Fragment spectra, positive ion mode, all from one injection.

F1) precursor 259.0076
60.0447: 11 C2H6NO+; 62.0603: 29 C2H8NO+; 148.0634: 75 C8H8N2O+•; 169.9603: 100 C6H5BrN+; 170.9682: 14 C6H6BrN+•; 199.1485: 7; 213.1277: 8; 241.1224: 9; 241.1592: 7; 259.0080: 26 precursor
Assignment: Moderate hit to Metobromuron, CON(C)C(=O)Nc1ccc(Br)cc1; C9H11BrN2O2 as [M+H]+. The formula is firmer than the structure. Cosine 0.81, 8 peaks. tR 981 s.

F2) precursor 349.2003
95.0857: 12 C7H11+; 109.1016: 15 C8H13+; 285.1477: 15; 285.1855: 24 C19H25O2+; 289.1801: 12 C18H25O3+; 303.1947: 19 C19H27O3+; 313.1804: 16 C20H25O3+; 331.1530: 15; 331.1898: 37 C20H27O4+; 349.2016: 100 precursor
Assignment: The ion is C20H29O5+. tR 979 s.

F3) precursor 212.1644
69.0700: 18 C5H9+; 81.0700: 15 C6H9+; 83.0857: 29 C6H11+; 93.0700: 15 C7H9+; 107.0857: 17 C8H11+; 149.1328: 48 C11H17+; 166.1593: 67 C11H20N+; 167.1433: 24 C11H19O+; 184.1698: 14 C11H22NO+; 212.1643: 100 precursor
Assignment: The ion is C12H22NO2+. tR 975 s.

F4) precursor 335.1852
95.0856: 14 C7H11+; 121.1013: 14 C9H13+; 229.1583: 14 C16H21O+; 243.1748: 15 C17H23O+; 257.1536: 16 C17H21O2+; 271.1692: 23 C18H23O2+; 289.1802: 26 C18H25O3+; 299.1634: 19 C19H23O3+; 317.1741: 38 C19H25O4+; 335.1840: 100 precursor
Assignment: The ion is C19H27O5+. tR 961 s.

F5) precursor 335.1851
95.0858: 13 C7H11+; 107.0857: 16 C8H11+; 109.1015: 14 C8H13+; 121.1014: 12 C9H13+; 149.0966: 12 C10H13O+; 271.1694: 23 C18H23O2+; 289.1802: 23 C18H25O3+; 299.1643: 15 C19H23O3+; 317.1741: 38 C19H25O4+; 335.1843: 100 precursor
Assignment: The ion is C19H27O5+. tR 985 s.

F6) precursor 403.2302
121.1015: 1; 331.2094: 61 C15H32NaO6+; 339.1963: 1; 357.2060: 1; 359.1828: 1; 385.1639: 2; 385.2012: 3; 385.2375: 1; 403.2313: 100 precursor
Assignment: Likely formula C18H36O8 ([M+Na]+, ion C18H36NaO8+). Likely class: Carboxylic acids and derivatives. tR 962 s.
Possible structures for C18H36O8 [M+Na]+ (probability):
- CCC(C)COCCOCCOCCOCCOCCOCCC(=O)O: 0.27
- CCCCCOCCOCCOCCOCCOCCOCCC(=O)O: 0.22
- CC(O)COC(C)COC(C)COC(C)COC(C)COCCC(=O)O: 0.05
- other: 0.46

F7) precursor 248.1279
100.1123: 33 C6H14N+; 149.0236: 66 C8H5O3+; 160.0395: 8 C9H6NO2+; 230.1177: 100 C14H16NO2+; 248.1284: 11 precursor
Assignment: Likely formula C14H17NO3 ([M+H]+, ion C14H18NO3+). tR 966 s.
Possible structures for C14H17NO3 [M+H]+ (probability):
- 2-(azepane-1-carbonyl)benzoic acid, O=C(O)c1ccccc1C(=O)N1CCCCCC1: 0.29
- 2-(4-methylpiperidine-1-carbonyl)benzoic acid, CC1CCN(C(=O)c2ccccc2C(=O)O)CC1: 0.18
- 2-(3-methylpiperidine-1-carbonyl)benzoic acid, CC1CCCN(C(=O)c2ccccc2C(=O)O)C1: 0.03
- other: 0.50

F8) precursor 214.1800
57.0702: 36 C4H9+; 81.0700: 47 C6H9+; 83.0856: 38 C6H11+; 95.0858: 100 C7H11+; 141.0007: 68; 158.0273: 65; 158.1049: 29; 161.1328: 71 C12H17+; 196.1700: 39 C12H22NO+; 214.1805: 63 precursor
Assignment: The ion is C12H24NO2+. tR 974 s.

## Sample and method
Instrument: Q Exactive HF
Material: river surface water
Method: LC-HRMS Q Exactive HF, positive mode
Extract: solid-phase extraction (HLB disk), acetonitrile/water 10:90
Setting: river, Luxembourg monitoring
Dataset: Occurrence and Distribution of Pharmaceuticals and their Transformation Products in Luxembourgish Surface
